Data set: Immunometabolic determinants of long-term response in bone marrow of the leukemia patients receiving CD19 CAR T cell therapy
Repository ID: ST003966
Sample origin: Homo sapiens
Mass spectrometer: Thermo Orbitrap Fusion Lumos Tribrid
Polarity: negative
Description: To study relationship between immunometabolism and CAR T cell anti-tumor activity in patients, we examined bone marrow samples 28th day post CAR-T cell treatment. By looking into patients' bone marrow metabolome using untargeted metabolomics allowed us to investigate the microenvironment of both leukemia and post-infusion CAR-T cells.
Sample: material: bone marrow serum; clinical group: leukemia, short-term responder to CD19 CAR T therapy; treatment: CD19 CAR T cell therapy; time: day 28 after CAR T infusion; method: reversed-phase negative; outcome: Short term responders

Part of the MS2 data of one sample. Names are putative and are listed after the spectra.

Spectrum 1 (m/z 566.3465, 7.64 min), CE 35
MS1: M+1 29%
strong (>30%): 281.2477 [C18H33O2-]
medium (5-30%): 224.0687 [C7H15NO5P-] 506.3251
weak (<5%): 78.9586
Spectrum 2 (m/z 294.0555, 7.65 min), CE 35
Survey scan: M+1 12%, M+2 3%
strong (>30%): 134.0604 [C8H8NO- loss of C4H4N2O3S] 198.0221 [C8H8NO3S- loss of C4H4N2O]
medium (5-30%): 92.0500 [C6H6N-] 150.0553 [C8H8NO2- loss of C4H4N2O2S]
Spectrum 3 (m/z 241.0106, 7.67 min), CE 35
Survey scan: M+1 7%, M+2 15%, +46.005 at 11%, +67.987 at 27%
strong (>30%): 68.9953 [CF3- loss of C5H4F4O2] 116.9951 [C5F3- loss of CH4F4O2] 137.0013 [C5HF4- loss of CH3F3O2] 157.0075 [C5H2F5- loss of CH2F2O2]
medium (5-30%): 44.9978 [CHO2- loss of C5H3F7] 59.0135 [C2H3O2- loss of C4HF7] 62.9884 [CFO2- loss of C5H4F6] 83.0496 92.9951 [C3F3- loss of C3H4F4O2] 94.9935 104.9954 [C4F3- loss of C2H4F4O2] 116.9468 130.9917 138.8852 145.9375 150.9146 152.9960 [C5HF4O- loss of CH3F3O] 154.9920
Spectrum 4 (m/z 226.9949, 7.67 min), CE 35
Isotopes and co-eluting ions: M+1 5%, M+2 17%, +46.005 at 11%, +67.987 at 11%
strong (>30%): 92.9952 [C3F3- loss of C2H2F4O2] 142.9918 [C4F5- loss of CH2F2O2]
medium (5-30%): 57.0342 68.9953 [CF3- loss of C4H2F4O2] 93.9087 102.9885 130.9829 162.9981 [C4HF6- loss of CHFO2]
weak (<5%): 44.9979 [CHO2- loss of C4HF7] 62.9884 70.9935 138.9995
Spectrum 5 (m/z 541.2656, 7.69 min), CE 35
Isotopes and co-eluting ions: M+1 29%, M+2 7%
strong (>30%): 75.0082 [C2H3O3-] 113.0237 [C5H5O3-] 541.2643 [C27H41O11- precursor]
medium (5-30%): 71.0133 [C3H3O2-] 72.9926 [C2HO3-] 85.0289 [C4H5O2-] 87.0082 [C3H3O3-] 99.0081 [C4H3O3-] 141.0462 175.0239 [C6H7O6-] 255.2319 [C16H31O2-] 256.2353 301.1798 [C19H25O3-] 335.2218 [C20H31O4-]
weak (<5%): 73.0290 [C3H5O2-] 117.0186 [C4H5O4-] 193.0344 [C6H9O7-] 365.1049
Spectrum 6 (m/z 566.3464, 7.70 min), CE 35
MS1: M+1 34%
strong (>30%): 281.2477 [C18H33O2-]
medium (5-30%): 224.0686 [C7H15NO5P-] 506.3248
weak (<5%): 78.9585 [O3P-]
Spectrum 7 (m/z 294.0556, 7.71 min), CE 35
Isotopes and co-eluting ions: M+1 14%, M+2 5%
strong (>30%): 134.0604 [C8H8NO- loss of C4H4N2O3S] 198.0220 [C8H8NO3S- loss of C4H4N2O]
medium (5-30%): 92.0500 [C6H6N-] 150.0553 [C8H8NO2- loss of C4H4N2O2S]
Spectrum 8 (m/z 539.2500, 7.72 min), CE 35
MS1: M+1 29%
strong (>30%): 71.0134 [C3H3O2-] 75.0083 [C2H3O3-] 85.0290 [C4H5O2-] 113.0237 [C5H5O3-] 333.2059 [C20H29O4-] 539.2480 [C27H39O11- precursor]
medium (5-30%): 72.9927 [C2HO3-] 87.0083 [C3H3O3-] 89.0241 [C3H5O3-] 95.0135 [C5H3O2-] 99.0082 [C4H3O3-] 117.0189 [C4H5O4-] 141.0463 175.0239 [C6H7O6-] 193.0346 [C6H9O7-] 222.0472 247.1694 [C16H23O2-] 255.2317 [C16H31O2-]
Spectrum 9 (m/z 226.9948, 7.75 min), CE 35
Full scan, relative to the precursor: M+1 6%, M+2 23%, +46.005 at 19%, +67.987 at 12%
strong (>30%): 92.9952 [C3F3- loss of C2H2F4O2] 142.9918 [C4F5- loss of CH2F2O2]
medium (5-30%): 44.9977 [CHO2- loss of C4HF7] 59.0134 68.9953 [CF3- loss of C4H2F4O2] 70.9934 [C3FO- loss of C2H2F6O] 93.9087 102.9882 130.9828 162.9981 [C4HF6- loss of CHFO2]
weak (<5%): 116.9951 128.9957 159.1021
Spectrum 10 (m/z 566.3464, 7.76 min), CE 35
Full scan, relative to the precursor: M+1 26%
strong (>30%): 281.2477 [C18H33O2-]
medium (5-30%): 224.0686 [C7H15NO5P-] 506.3248
weak (<5%): 78.9586
Spectrum 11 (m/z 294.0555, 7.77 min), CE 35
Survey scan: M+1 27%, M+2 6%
strong (>30%): 134.0604 [C8H8NO- loss of C4H4N2O3S] 198.0220 [C8H8NO3S- loss of C4H4N2O]
medium (5-30%): 92.0500 [C6H6N-]
weak (<5%): 150.0554 [C8H8NO2- loss of C4H4N2O2S] 152.9454 159.9761
Spectrum 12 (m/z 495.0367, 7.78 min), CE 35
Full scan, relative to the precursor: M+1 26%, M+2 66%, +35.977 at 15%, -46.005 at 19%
strong (>30%): 113.0237 [C5H5O3-] 283.0266 [C15H8ClN2O2-] 319.0034 [C15H9Cl2N2O2- loss of C6H8O6]
medium (5-30%): 59.0134 [C2H3O2-] 71.0135 [C3H3O2-] 85.0290 [C4H5O2-] 95.0134 [C5H3O2-] 96.9595 99.0083 [C4H3O3-] 102.0344 [C7H4N-] 175.0238 [C6H7O6-] 176.2206 193.0346 [C6H9O7-] 257.1278 258.1319 267.8848 301.1173 416.7756
Spectrum 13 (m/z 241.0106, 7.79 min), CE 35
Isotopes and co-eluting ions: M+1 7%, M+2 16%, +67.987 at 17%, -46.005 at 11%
strong (>30%): 68.9953 [CF3- loss of C5H4F4O2] 116.9951 [C5F3- loss of CH4F4O2] 132.9899 137.0012 [C5HF4- loss of CH3F3O2] 157.0074 [C5H2F5- loss of CH2F2O2]
medium (5-30%): 57.0342 61.9423 72.9929 87.0083 92.9952 [C3F3- loss of C3H4F4O2] 93.0155 [C3H3F2O- loss of C3HF5O] 104.9951 [C4F3- loss of C2H4F4O2] 111.0056 [C3H2F3O- loss of C3H2F4O] 150.9153 154.9922 180.9911 191.8669 241.0098 [C6H4F7O2- precursor]
Spectrum 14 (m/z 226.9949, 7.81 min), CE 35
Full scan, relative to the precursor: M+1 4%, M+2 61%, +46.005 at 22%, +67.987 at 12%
strong (>30%): 92.9952 [C3F3- loss of C2H2F4O2] 142.9918 [C4F5- loss of CH2F2O2]
medium (5-30%): 44.9977 [CHO2- loss of C4HF7] 68.9953 [CF3- loss of C4H2F4O2] 73.0079 86.9934 93.9088 102.9882 130.9830 162.9980 [C4HF6- loss of CHFO2]
weak (<5%): 57.0341 111.0047 116.9951 [C5F3- loss of H2F4O2] 141.1746
Spectrum 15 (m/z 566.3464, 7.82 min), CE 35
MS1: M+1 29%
strong (>30%): 281.2477 [C18H33O2-]
medium (5-30%): 224.0686 [C7H15NO5P-] 506.3249
weak (<5%): 78.9586
Spectrum 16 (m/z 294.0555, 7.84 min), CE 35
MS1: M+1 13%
strong (>30%): 134.0604 [C8H8NO- loss of C4H4N2O3S] 198.0220 [C8H8NO3S- loss of C4H4N2O]
medium (5-30%): 92.0500 [C6H6N-] 149.9914
weak (<5%): 133.9969 137.9730 159.9758 160.0056 184.0128 244.1536
Spectrum 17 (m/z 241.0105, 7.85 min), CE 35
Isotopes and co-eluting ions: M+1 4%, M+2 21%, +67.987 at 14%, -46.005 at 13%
strong (>30%): 68.9953 [CF3- loss of C5H4F4O2] 92.9951 [C3F3- loss of C3H4F4O2] 111.0058 [C3H2F3O- loss of C3H2F4O] 116.9951 [C5F3- loss of CH4F4O2] 132.9899 137.0012 [C5HF4- loss of CH3F3O2] 154.9919 157.0073 [C5H2F5- loss of CH2F2O2]
medium (5-30%): 48.9662 52.9312 57.0341 59.0134 [C2H3O2- loss of C4HF7] 62.9883 [CFO2- loss of C5H4F6] 87.0083 94.9936 104.9953 [C4F3- loss of C2H4F4O2] 128.9957 150.9147
Spectrum 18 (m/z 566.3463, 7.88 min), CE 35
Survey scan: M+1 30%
strong (>30%): 281.2477 [C18H33O2-]
medium (5-30%): 224.0687 [C7H15NO5P-] 506.3247
weak (<5%): 78.9585
Spectrum 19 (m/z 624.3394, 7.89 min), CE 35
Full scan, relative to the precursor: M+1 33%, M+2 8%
strong (>30%): 74.0243 [C2H4NO2-] 85.0289 [C4H5O2-] 113.0236 [C5H5O3-] 448.3056 [C26H42NO5- loss of C6H8O6] 624.3377 [C32H50NO11- precursor]
medium (5-30%): 68.0177 75.0084 [C2H3O3-] 130.1255 218.2374 417.9672 442.2337 [C26H34O6-•] 570.1757
Spectrum 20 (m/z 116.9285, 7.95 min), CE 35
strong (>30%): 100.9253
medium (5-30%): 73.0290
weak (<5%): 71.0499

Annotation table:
1 (566.3465): lysophosphatidylcholine; LPC 18:1; C26H52NO7P; [M+HCOO]-.
2 (294.0555): [M-H]- of C12H13N3O4S: Acetyl-sulfamethoxazole, CC(=O)Nc1ccc(S(=O)(=O)Nc2cc(C)on2)cc1, or an isomer much like it. Class: Benzene and substituted derivatives.
Candidates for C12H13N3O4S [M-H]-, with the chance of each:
Acetyl-sulfamethoxazole, CC(=O)Nc1ccc(S(=O)(=O)Nc2cc(C)on2)cc1, p=0.46
something else, p=0.54
3 (241.0106): Ion formula C6H4F7O2-; adduct and structure open.
4 (226.9949): Ion formula C5H2F7O2-; adduct and structure open.
5 (541.2656): Best ion formula, uncertain: C27H41O11-.
6 (566.3464): [M+HCOO]- of LPC 18:1, C26H52NO7P (rule-based lipid annotation).
7 (294.0556): [M-H]- of C12H13N3O4S: Acetyl-sulfamethoxazole, CC(=O)Nc1ccc(S(=O)(=O)Nc2cc(C)on2)cc1, or an isomer much like it. Class: Benzene and substituted derivatives.
Candidates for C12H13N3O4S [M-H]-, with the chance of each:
Acetyl-sulfamethoxazole, CC(=O)Nc1ccc(S(=O)(=O)Nc2cc(C)on2)cc1, p=0.46
something else, p=0.54
8 (539.2500): Ion formula C27H39O11-; adduct and structure open.
9 (226.9948): Ion formula C5H2F7O2-; adduct and structure open.
10 (566.3464): Level 3: LPC 18:1 | C26H52NO7P | [M+HCOO]-.
11 (294.0555): [M-H]- of C12H13N3O4S: Acetyl-sulfamethoxazole, CC(=O)Nc1ccc(S(=O)(=O)Nc2cc(C)on2)cc1, or an isomer much like it.
Candidates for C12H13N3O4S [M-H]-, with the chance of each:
Acetyl-sulfamethoxazole, CC(=O)Nc1ccc(S(=O)(=O)Nc2cc(C)on2)cc1, p=0.46
something else, p=0.54
12 (495.0367): Ion formula C21H17Cl2N2O8-; adduct and structure open.
13 (241.0106): Ion formula C6H4F7O2-; adduct and structure open.
14 (226.9949): Ion formula C5H2F7O2-; adduct and structure open.
15 (566.3464): Lipid: LPC 18:1 (C26H52NO7P, [M+HCOO]-). Double-bond position and branching are not determined.
16 (294.0555): [M-H]- of C12H13N3O4S: Acetyl-sulfamethoxazole, CC(=O)Nc1ccc(S(=O)(=O)Nc2cc(C)on2)cc1, or an isomer much like it.
Candidates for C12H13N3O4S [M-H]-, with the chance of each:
Acetyl-sulfamethoxazole, CC(=O)Nc1ccc(S(=O)(=O)Nc2cc(C)on2)cc1, p=0.45
something else, p=0.55
17 (241.0105): Ion formula C6H4F7O2-; adduct and structure open.
18 (566.3463): LPC 18:1, C26H52NO7P, [M+HCOO]-; lysophosphatidylcholine by its class-specific fragments. Double-bond position and branching are not determined.
19 (624.3394): C32H50NO11-; most likely C32H51NO11 as [M-H]-. No structure assigned.
Candidates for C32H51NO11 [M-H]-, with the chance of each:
Glycochenodeoxycholic acid 3-glucuronide, CC(CCC(=O)NCC(=O)O)C1CCC2C3C(O)CC4CC(OC5OC(C(=O)O)C(O)C(O)C5O)CCC4(C)C3CCC12C, p=0.18
CC(CCC(=O)NCC(=O)O)C1CCC2C3CCC4CC(OC5OC(C(=O)O)C(O)C(O)C5O)CCC4(C)C3CC(O)C12C (in silico), p=0.04
something else, p=0.78
20 (116.9285): No annotation.
